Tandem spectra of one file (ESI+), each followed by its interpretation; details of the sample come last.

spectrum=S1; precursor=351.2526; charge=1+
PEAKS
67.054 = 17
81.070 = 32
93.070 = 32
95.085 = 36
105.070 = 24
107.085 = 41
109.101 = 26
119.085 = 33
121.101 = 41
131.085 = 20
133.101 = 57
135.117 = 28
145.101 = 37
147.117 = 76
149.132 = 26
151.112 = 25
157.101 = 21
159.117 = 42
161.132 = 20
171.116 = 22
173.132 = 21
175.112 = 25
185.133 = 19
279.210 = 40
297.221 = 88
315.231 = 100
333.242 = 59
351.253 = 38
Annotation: C21H35O4+; most likely C21H34O4 as [M+H]+. No structure assigned. Likely class: Steroids and steroid derivatives. Estimated probability 0.95. RT 238 s.
Peak assignments: m/z 67.054 C5H7+; m/z 81.070 C6H9+; m/z 93.070 C7H9+; m/z 95.085 C7H11+; m/z 105.070 C8H9+; m/z 107.085 C8H11+; m/z 109.101 C8H13+; m/z 119.085 C9H11+; m/z 121.101 C9H13+; m/z 131.085 C10H11+; m/z 133.101 C10H13+; m/z 135.117 C10H15+; m/z 145.101 C11H13+; m/z 147.117 C11H15+; m/z 149.132 C11H17+; m/z 151.112 C10H15O+; m/z 157.101 C12H13+; m/z 159.117 C12H15+; m/z 161.132 C12H17+; m/z 171.116 C13H15+; m/z 173.132 C13H17+; m/z 175.112 C12H15O+; m/z 185.133 C14H17+; m/z 279.210 C21H27+ loss of H8O4; m/z 297.221 C21H29O+ loss of 3 H2O; m/z 315.231 C21H31O2+ loss of 2 H2O; m/z 333.242 C21H33O3+ loss of H2O; m/z 351.253 C21H35O4+ (precursor)
Possible structures for C21H34O4 [M+H]+ (probability): 30% 3alpha,20alpha,21-Trihydroxy-5beta-pregnane-11-one, CC12CC(=O)C3C(CCC4CC(O)CCC43C)C1CCC2C(O)CO; 7% Pregnanetriolone, CC(O)C1(O)CCC2C3CCC4CC(O)CCC4(C)C3C(=O)CC21C; 63% not listed

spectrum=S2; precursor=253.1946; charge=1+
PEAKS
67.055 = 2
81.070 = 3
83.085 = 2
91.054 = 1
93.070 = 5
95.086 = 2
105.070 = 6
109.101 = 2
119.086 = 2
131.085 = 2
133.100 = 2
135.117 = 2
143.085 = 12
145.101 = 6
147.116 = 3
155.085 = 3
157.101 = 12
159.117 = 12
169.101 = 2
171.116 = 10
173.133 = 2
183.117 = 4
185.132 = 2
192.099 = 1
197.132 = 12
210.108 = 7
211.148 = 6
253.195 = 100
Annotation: Ion formula C19H25+; adduct and structure open. Estimated probability 1.00. RT 241 s.
Peak assignments: m/z 67.055 C5H7+; m/z 81.070 C6H9+; m/z 83.085 C6H11+; m/z 91.054 C7H7+; m/z 93.070 C7H9+; m/z 95.086 C7H11+; m/z 105.070 C8H9+; m/z 109.101 C8H13+; m/z 119.086 C9H11+; m/z 131.085 C10H11+; m/z 133.100 C10H13+; m/z 135.117 C10H15+; m/z 143.085 C11H11+; m/z 145.101 C11H13+; m/z 147.116 C11H15+; m/z 155.085 C12H11+ loss of C7H14; m/z 157.101 C12H13+ loss of C7H12; m/z 159.117 C12H15+ loss of C7H10; m/z 169.101 C13H13+ loss of C6H12; m/z 171.116 C13H15+ loss of C6H10; m/z 173.133 C13H17+ loss of C6H8; m/z 183.117 C14H15+ loss of C5H10; m/z 185.132 C14H17+ loss of C5H8; m/z 197.132 C15H17+ loss of C4H8; m/z 211.148 C16H19+ loss of C3H6; m/z 253.195 C19H25+ (precursor)
Possible structures (probability): 45% Dehydroepiandrosterone, CC12CCC3C(CC=C4CC(O)CCC43C)C1CCC2=O as [M+H-2H2O]+; 3% Cc1ccc2c(c1)C(O)CC1C2CCC2(C)CCCC12 as [M+H-H2O]+; 52% not listed

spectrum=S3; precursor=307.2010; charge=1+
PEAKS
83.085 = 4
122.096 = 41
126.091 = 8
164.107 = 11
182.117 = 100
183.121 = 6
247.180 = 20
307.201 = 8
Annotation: Tentative composition C17H27N2O3+. Estimated probability 0.51. RT 246 s.
Peak assignments: m/z 83.085 C6H11+; m/z 122.096 C8H12N+; m/z 126.091 C7H12NO+; m/z 164.107 C10H14NO+; m/z 182.117 C10H16NO2+; m/z 247.180 C15H23N2O+ loss of C2H4O2; m/z 307.201 C17H27N2O3+ (precursor)

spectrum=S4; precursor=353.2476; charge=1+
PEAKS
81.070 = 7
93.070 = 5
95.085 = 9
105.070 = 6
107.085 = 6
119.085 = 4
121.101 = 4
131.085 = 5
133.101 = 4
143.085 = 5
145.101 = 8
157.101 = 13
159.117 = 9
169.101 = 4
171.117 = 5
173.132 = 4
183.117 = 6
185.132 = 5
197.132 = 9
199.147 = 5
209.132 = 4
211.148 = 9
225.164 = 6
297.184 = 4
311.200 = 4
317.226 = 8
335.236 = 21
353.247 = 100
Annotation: Ion formula C24H33O2+; adduct and structure open. Likely class: Steroids and steroid derivatives. Estimated probability 0.99. RT 236 s.
Peak assignments: m/z 81.070 C6H9+; m/z 93.070 C7H9+; m/z 95.085 C7H11+; m/z 105.070 C8H9+; m/z 107.085 C8H11+; m/z 119.085 C9H11+; m/z 121.101 C9H13+; m/z 131.085 C10H11+; m/z 133.101 C10H13+; m/z 143.085 C11H11+; m/z 145.101 C11H13+; m/z 157.101 C12H13+; m/z 159.117 C12H15+; m/z 169.101 C13H13+; m/z 171.117 C13H15+; m/z 173.132 C13H17+; m/z 183.117 C14H15+; m/z 185.132 C14H17+; m/z 197.132 C15H17+; m/z 199.147 C15H19+; m/z 209.132 C16H17+; m/z 211.148 C16H19+; m/z 225.164 C17H21+; m/z 297.184 C20H25O2+ loss of C4H8; m/z 311.200 C21H27O2+ loss of C3H6; m/z 317.226 C24H29+ loss of 2 H2O; m/z 335.236 C24H31O+ loss of H2O; m/z 353.247 C24H33O2+ (precursor)

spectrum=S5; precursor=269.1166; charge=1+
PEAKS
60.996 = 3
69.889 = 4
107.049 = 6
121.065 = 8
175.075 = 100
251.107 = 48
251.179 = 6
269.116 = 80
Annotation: Ion formula C17H17O3+; adduct and structure open. Estimated probability 1.00. RT 247 s.
Peak assignments: m/z 107.049 C7H7O+; m/z 121.065 C8H9O+; m/z 175.075 C11H11O2+ loss of C6H6O; m/z 251.107 C17H15O2+ loss of H2O; m/z 269.116 C17H17O3+ (precursor)
Possible structures (probability): 29% Diphenolic acid, CC(CCC(=O)O)(c1ccc(O)cc1)c1ccc(O)cc1 as [M+H-H2O]+; 6% CC(=O)C(=Cc1ccc(O)cc1)Cc1ccc(O)cc1 as [M+H]+; 65% not listed

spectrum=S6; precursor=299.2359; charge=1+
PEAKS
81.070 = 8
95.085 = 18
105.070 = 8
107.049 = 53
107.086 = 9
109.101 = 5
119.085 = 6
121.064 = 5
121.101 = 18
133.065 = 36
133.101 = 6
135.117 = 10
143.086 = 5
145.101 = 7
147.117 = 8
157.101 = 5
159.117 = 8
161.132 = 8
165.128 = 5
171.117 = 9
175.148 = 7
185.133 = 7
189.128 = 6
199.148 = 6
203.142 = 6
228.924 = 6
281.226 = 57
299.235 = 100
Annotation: Ion formula C21H31O+; adduct and structure open. Likely class: Steroids and steroid derivatives. Estimated probability 1.00. RT 250 s.
Peak assignments: m/z 81.070 C6H9+; m/z 95.085 C7H11+; m/z 105.070 C8H9+; m/z 107.049 C7H7O+; m/z 107.086 C8H11+; m/z 109.101 C8H13+; m/z 119.085 C9H11+; m/z 121.064 C8H9O+; m/z 121.101 C9H13+; m/z 133.065 C9H9O+; m/z 133.101 C10H13+; m/z 135.117 C10H15+; m/z 143.086 C11H11+; m/z 145.101 C11H13+; m/z 147.117 C11H15+; m/z 157.101 C12H13+; m/z 159.117 C12H15+; m/z 161.132 C12H17+; m/z 165.128 C11H17O+; m/z 171.117 C13H15+; m/z 175.148 C13H19+; m/z 185.133 C14H17+; m/z 189.128 C13H17O+; m/z 199.148 C15H19+; m/z 203.142 C14H19O+ loss of C7H12; m/z 281.226 C21H29+ loss of H2O; m/z 299.235 C21H31O+ (precursor)

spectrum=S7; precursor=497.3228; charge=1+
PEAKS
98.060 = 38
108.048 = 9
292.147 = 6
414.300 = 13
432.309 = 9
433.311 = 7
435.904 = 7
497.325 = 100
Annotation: Unassigned. RT 243 s.

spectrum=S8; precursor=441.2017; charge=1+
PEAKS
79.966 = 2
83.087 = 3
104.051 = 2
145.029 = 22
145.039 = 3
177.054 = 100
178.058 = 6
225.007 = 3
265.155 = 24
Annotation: C24H28N2O6, seen as [M+H]+; assigned to Diferuloyl putrescine, COc1cc(C=CC(=O)NCCCCNC(=O)C=Cc2ccc(O)c(OC)c2)ccc1O. Likely class: Cinnamic acids and derivatives. Estimated probability 0.94. RT 227 s.
Peak assignments: m/z 145.029 C9H5O2+; m/z 177.054 C10H9O3+ feruloyl acylium; m/z 265.155 C14H21N2O3+ (piece *NCCCCNC(=O)C=Cc1ccc(O)c(OC)c1)
Possible structures for C24H28N2O6 [M+H]+ (probability): 94% Diferuloyl putrescine, COc1cc(C=CC(=O)NCCCCNC(=O)C=Cc2ccc(O)c(OC)c2)ccc1O; 6% not listed

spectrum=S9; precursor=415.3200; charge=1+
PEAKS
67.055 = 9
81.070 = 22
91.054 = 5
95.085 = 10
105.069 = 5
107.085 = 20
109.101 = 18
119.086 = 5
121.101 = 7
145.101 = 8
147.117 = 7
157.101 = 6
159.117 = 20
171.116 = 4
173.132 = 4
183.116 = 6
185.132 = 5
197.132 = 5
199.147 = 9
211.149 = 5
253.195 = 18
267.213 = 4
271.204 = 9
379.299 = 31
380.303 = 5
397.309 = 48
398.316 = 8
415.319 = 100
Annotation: Ion formula C27H43O3+; adduct and structure open. Likely class: Steroids and steroid derivatives. Estimated probability 1.00. RT 240 s.
Peak assignments: m/z 67.055 C5H7+; m/z 81.070 C6H9+; m/z 91.054 C7H7+; m/z 95.085 C7H11+; m/z 105.069 C8H9+; m/z 107.085 C8H11+; m/z 109.101 C8H13+; m/z 119.086 C9H11+; m/z 121.101 C9H13+; m/z 145.101 C11H13+; m/z 147.117 C11H15+; m/z 157.101 C12H13+; m/z 159.117 C12H15+; m/z 171.116 C13H15+; m/z 173.132 C13H17+; m/z 183.116 C14H15+; m/z 185.132 C14H17+; m/z 197.132 C15H17+; m/z 199.147 C15H19+; m/z 211.149 C16H19+; m/z 253.195 C19H25+; m/z 379.299 C27H39O+ loss of 2 H2O; m/z 397.309 C27H41O2+ loss of H2O; m/z 398.316 C27H42O2+•; m/z 415.319 C27H43O3+ (precursor)

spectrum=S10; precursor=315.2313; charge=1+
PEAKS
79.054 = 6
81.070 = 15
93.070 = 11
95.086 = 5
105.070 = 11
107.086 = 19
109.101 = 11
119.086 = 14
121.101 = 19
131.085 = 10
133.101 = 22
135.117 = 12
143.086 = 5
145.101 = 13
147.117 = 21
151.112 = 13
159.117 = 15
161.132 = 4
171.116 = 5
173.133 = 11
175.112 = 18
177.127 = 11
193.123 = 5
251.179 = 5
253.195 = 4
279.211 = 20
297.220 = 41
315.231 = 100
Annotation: Ion formula C21H31O2+; adduct and structure open. Likely class: Steroids and steroid derivatives. Estimated probability 1.00. RT 238 s.
Peak assignments: m/z 79.054 C6H7+; m/z 81.070 C6H9+; m/z 93.070 C7H9+; m/z 95.086 C7H11+; m/z 105.070 C8H9+; m/z 107.086 C8H11+; m/z 109.101 C8H13+; m/z 119.086 C9H11+; m/z 121.101 C9H13+; m/z 131.085 C10H11+; m/z 133.101 C10H13+; m/z 135.117 C10H15+; m/z 143.086 C11H11+; m/z 145.101 C11H13+; m/z 147.117 C11H15+; m/z 151.112 C10H15O+; m/z 159.117 C12H15+; m/z 161.132 C12H17+; m/z 171.116 C13H15+; m/z 173.133 C13H17+; m/z 175.112 C12H15O+; m/z 177.127 C12H17O+; m/z 193.123 C12H17O2+; m/z 251.179 C19H23+ loss of C2H8O2; m/z 253.195 C19H25+ loss of C2H6O2; m/z 279.211 C21H27+ loss of 2 H2O; m/z 297.220 C21H29O+ loss of H2O; m/z 315.231 C21H31O2+ (precursor)

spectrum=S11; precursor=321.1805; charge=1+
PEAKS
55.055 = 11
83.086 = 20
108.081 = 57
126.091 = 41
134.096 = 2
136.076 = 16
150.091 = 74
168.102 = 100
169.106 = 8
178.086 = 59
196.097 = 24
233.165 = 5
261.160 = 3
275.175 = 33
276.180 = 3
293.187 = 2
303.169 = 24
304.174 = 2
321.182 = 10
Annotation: C17H25N2O4+; most likely C17H24N2O4 as [M+H]+. No structure assigned. Estimated probability 0.92. RT 221 s.
Peak assignments: m/z 55.055 C4H7+; m/z 83.086 C6H11+; m/z 108.081 C7H10N+; m/z 126.091 C7H12NO+; m/z 136.076 C8H10NO+; m/z 150.091 C9H12NO+; m/z 168.102 C9H14NO2+; m/z 178.086 C10H12NO2+; m/z 196.097 C10H14NO3+; m/z 233.165 C14H21N2O+ loss of C3H4O3; m/z 275.175 C16H23N2O2+ loss of CH2O2; m/z 303.169 C17H23N2O3+ loss of H2O; m/z 321.182 C17H25N2O4+ (precursor)

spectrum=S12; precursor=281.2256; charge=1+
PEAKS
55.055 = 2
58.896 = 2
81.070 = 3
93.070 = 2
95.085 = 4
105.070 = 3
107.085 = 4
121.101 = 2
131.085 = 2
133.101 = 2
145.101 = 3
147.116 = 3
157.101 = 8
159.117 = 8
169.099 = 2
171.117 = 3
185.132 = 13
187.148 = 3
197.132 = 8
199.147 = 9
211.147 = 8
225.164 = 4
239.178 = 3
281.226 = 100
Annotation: Ion formula C21H29+; adduct and structure open. Estimated probability 1.00. RT 242 s.
Peak assignments: m/z 55.055 C4H7+; m/z 81.070 C6H9+; m/z 93.070 C7H9+; m/z 95.085 C7H11+; m/z 105.070 C8H9+; m/z 107.085 C8H11+; m/z 121.101 C9H13+; m/z 131.085 C10H11+; m/z 133.101 C10H13+; m/z 145.101 C11H13+; m/z 147.116 C11H15+; m/z 157.101 C12H13+; m/z 159.117 C12H15+; m/z 171.117 C13H15+; m/z 185.132 C14H17+ loss of C7H12; m/z 187.148 C14H19+ loss of C7H10; m/z 197.132 C15H17+ loss of C6H12; m/z 199.147 C15H19+ loss of C6H10; m/z 211.147 C16H19+ loss of C5H10; m/z 225.164 C17H21+ loss of C4H8; m/z 281.226 C21H29+ (precursor)

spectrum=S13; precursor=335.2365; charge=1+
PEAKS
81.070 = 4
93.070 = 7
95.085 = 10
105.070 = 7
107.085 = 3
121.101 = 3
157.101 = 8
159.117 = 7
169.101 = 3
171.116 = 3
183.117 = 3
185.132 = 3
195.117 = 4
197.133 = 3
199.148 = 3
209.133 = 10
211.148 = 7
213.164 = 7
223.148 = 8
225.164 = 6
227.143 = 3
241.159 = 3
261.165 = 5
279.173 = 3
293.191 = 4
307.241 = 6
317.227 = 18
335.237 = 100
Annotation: Ion formula C24H31O+; adduct and structure open. Estimated probability 0.97. RT 235 s.
Peak assignments: m/z 81.070 C6H9+; m/z 93.070 C7H9+; m/z 95.085 C7H11+; m/z 105.070 C8H9+; m/z 107.085 C8H11+; m/z 121.101 C9H13+; m/z 157.101 C12H13+; m/z 159.117 C12H15+; m/z 169.101 C13H13+; m/z 171.116 C13H15+; m/z 183.117 C14H15+; m/z 185.132 C14H17+; m/z 195.117 C15H15+; m/z 197.133 C15H17+; m/z 199.148 C15H19+; m/z 209.133 C16H17+; m/z 211.148 C16H19+; m/z 213.164 C16H21+; m/z 223.148 C17H19+; m/z 225.164 C17H21+; m/z 227.143 C16H19O+; m/z 241.159 C17H21O+ loss of C7H10; m/z 279.173 C20H23O+ loss of C4H8; m/z 293.191 C21H25O+ loss of C3H6; m/z 307.241 C23H31+ loss of CO; m/z 317.227 C24H29+ loss of H2O; m/z 335.237 C24H31O+ (precursor)

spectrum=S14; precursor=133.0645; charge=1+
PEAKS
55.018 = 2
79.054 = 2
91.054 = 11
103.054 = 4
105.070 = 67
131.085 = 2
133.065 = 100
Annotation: Ion formula C9H9O+; adduct and structure open. Estimated probability 1.00. RT 251 s.
Peak assignments: m/z 91.054 C7H7+ loss of C2H2O; m/z 103.054 C8H7+ loss of CH2O; m/z 105.070 C8H9+ loss of CO; m/z 133.065 C9H9O+ (precursor)

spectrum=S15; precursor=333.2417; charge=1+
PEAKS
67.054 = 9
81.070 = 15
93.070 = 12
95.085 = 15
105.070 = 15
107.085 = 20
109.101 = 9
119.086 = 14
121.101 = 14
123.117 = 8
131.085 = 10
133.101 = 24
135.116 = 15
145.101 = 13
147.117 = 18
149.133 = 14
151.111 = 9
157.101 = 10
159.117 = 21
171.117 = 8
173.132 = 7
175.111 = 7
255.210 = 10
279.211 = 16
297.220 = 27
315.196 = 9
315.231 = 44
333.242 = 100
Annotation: Ion formula C21H33O3+; adduct and structure open. Estimated probability 1.00. RT 238 s.
Peak assignments: m/z 67.054 C5H7+; m/z 81.070 C6H9+; m/z 93.070 C7H9+; m/z 95.085 C7H11+; m/z 105.070 C8H9+; m/z 107.085 C8H11+; m/z 109.101 C8H13+; m/z 119.086 C9H11+; m/z 121.101 C9H13+; m/z 123.117 C9H15+; m/z 131.085 C10H11+; m/z 133.101 C10H13+; m/z 135.116 C10H15+; m/z 145.101 C11H13+; m/z 147.117 C11H15+; m/z 149.133 C11H17+; m/z 151.111 C10H15O+; m/z 157.101 C12H13+; m/z 159.117 C12H15+; m/z 171.117 C13H15+; m/z 173.132 C13H17+; m/z 175.111 C12H15O+; m/z 255.210 C19H27+ loss of C2H6O3; m/z 279.211 C21H27+ loss of 3 H2O; m/z 297.220 C21H29O+ loss of 2 H2O; m/z 315.231 C21H31O2+ loss of H2O; m/z 333.242 C21H33O3+ (precursor)

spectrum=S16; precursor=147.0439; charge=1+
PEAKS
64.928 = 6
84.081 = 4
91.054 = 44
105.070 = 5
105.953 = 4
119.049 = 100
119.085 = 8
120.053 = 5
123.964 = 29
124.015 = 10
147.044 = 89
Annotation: Ion formula C9H7O2+; adduct and structure open. Estimated probability 1.00. RT 231 s.
Peak assignments: m/z 91.054 C7H7+ loss of C2O2; m/z 119.049 C8H7O+ loss of CO; m/z 147.044 C9H7O2+ (precursor)

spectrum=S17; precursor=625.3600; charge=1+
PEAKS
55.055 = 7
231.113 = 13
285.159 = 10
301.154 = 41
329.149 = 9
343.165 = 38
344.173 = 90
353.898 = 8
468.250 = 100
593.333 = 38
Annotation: C34H49N4O7+; most likely C34H48N4O7 as [M+H]+. No structure assigned. Likely class: Tetrapyrroles and derivatives. Estimated probability 0.97. RT 231 s.
Peak assignments: m/z 55.055 C4H7+; m/z 231.113 C13H15N2O2+; m/z 285.159 C17H21N2O2+; m/z 301.154 C17H21N2O3+; m/z 329.149 C18H21N2O4+; m/z 343.165 C19H23N2O4+; m/z 344.173 C19H24N2O4+•; m/z 468.250 C26H34N3O5+; m/z 593.333 C33H45N4O6+ loss of CH4O

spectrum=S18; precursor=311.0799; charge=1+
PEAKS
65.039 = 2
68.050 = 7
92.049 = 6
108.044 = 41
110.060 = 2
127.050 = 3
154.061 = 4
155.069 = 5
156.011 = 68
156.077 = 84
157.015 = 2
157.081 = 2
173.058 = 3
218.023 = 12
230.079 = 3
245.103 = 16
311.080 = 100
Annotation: Neutral formula C12H14N4O4S ([M+H]+); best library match Sulfadimethoxine, SMILES n1c(OC)cc(NS(=O)(=O)c2ccc(N)cc2)nc1OC. Ambiguous: Sulfadoxine (COc1ncnc(NS(=O)(=O)c2ccc(N)cc2)c1OC) fits too. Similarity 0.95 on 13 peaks. RT 218 s.
Peak assignments: m/z 65.039 C5H5+; m/z 92.049 C6H6N+; m/z 108.044 C6H6NO+; m/z 110.060 C6H8NO+; m/z 127.050 C5H7N2O2+; m/z 154.061 C6H8N3O2+; m/z 156.011 C6H6NO2S+; m/z 156.077 C6H10N3O2+; m/z 218.023 C6H8N3O4S+ loss of C6H7N; m/z 245.103 C12H13N4O2+ loss of H2O2S; m/z 311.080 C12H15N4O4S+ (precursor)

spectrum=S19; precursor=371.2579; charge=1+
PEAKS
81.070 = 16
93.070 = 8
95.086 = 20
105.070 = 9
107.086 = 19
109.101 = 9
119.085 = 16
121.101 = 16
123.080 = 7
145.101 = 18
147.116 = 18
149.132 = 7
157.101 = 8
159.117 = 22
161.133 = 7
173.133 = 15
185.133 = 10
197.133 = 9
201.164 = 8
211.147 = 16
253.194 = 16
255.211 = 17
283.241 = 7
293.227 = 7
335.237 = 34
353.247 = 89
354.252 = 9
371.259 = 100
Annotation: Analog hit: 9-acetyl-17-hydroxy-10,14-dimethyl-20-oxahexacyclo[11.9.0.0<2,10>.0<4,9>.0<14, 19>.0<19,21>]docosane | CC(=O)C12CCCCC1CC1C3CC4OC45CC(O)CCC5(C)C3CCC12C | [M+H]+ | delta -16.0313 | -CH4. 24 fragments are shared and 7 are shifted. Formula C24H34O3, [M+H]+. Treat the relationship as a lead only. RT 225 s.
Peak assignments: m/z 81.070 C6H9+; m/z 93.070 C7H9+; m/z 95.086 C7H11+; m/z 105.070 C8H9+; m/z 107.086 C8H11+; m/z 109.101 C8H13+; m/z 119.085 C9H11+; m/z 121.101 C9H13+; m/z 145.101 C11H13+; m/z 147.116 C11H15+; m/z 149.132 C11H17+; m/z 157.101 C12H13+; m/z 159.117 C12H15+; m/z 161.133 C12H17+; m/z 173.133 C13H17+; m/z 185.133 C14H17+; m/z 197.133 C15H17+; m/z 201.164 C15H21+; m/z 211.147 C16H19+; m/z 293.227 C22H29+ loss of C2H6O3; m/z 335.237 C24H31O+ loss of 2 H2O; m/z 353.247 C24H33O2+ loss of H2O; m/z 371.259 C24H35O3+ (precursor)

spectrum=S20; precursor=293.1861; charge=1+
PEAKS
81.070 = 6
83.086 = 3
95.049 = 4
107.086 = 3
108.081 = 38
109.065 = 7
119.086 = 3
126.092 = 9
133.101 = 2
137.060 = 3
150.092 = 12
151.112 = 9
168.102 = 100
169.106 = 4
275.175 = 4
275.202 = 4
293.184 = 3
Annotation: Ion formula C16H25N2O3+; adduct and structure open. Estimated probability 0.98. RT 220 s.
Peak assignments: m/z 81.070 C6H9+; m/z 108.081 C7H10N+; m/z 109.065 C7H9O+; m/z 126.092 C7H12NO+; m/z 150.092 C9H12NO+; m/z 151.112 C10H15O+; m/z 168.102 C9H14NO2+; m/z 293.184 C16H25N2O3+ (precursor)

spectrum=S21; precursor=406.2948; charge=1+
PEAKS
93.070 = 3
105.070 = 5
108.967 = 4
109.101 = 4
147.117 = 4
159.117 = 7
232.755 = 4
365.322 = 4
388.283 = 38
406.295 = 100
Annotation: C24H40NO4+; most likely C24H39NO4 as [M+H]+. No structure assigned. Estimated probability 0.86. RT 232 s.
Peak assignments: m/z 93.070 C7H9+; m/z 105.070 C8H9+; m/z 109.101 C8H13+; m/z 147.117 C11H15+; m/z 159.117 C12H15+; m/z 388.283 C24H38NO3+ loss of H2O; m/z 406.295 C24H40NO4+ (precursor)
Possible structures for C24H39NO4 [M+H]+ (probability): 10% CCCCCC(O)C=CC1C(O)CC2C1CC1CCCC(C(=O)O)(C3CCC3)N12; 4% O=C(O)C1CCCC2CC3C(C=CC(O)CCCC4CCCCC4)C(O)CC3N21; 3% CC(CCC(=O)O)C1CCC2C3C(=NO)CC4CC(O)CCC4(C)C3CCC12C; 3% CC(CCC(=O)O)C1CCC2C3NC(=O)CC4CC(O)CCC4(C)C3CCC12C; 80% not listed

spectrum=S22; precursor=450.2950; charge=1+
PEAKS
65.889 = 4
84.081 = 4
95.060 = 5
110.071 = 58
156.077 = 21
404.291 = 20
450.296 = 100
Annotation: C24H40N3O5+; most likely C24H39N3O5 as [M+H]+. No structure assigned. Estimated probability 0.75. RT 236 s.
Peak assignments: m/z 84.081 C5H10N+; m/z 95.060 C5H7N2+; m/z 110.071 C5H8N3+; m/z 156.077 C6H10N3O2+; m/z 404.291 C23H38N3O3+ loss of CH2O2; m/z 450.296 C24H40N3O5+ (precursor)

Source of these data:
Sample origin: Rattus
Instrument: Q Exactive
Preparation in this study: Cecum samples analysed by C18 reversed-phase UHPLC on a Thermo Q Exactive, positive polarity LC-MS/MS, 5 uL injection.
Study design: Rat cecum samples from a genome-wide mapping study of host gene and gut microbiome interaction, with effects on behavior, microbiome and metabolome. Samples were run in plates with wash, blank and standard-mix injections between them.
Material: cecum
Method: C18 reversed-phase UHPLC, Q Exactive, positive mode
Dataset: SEED - Rat Cecum
MassIVE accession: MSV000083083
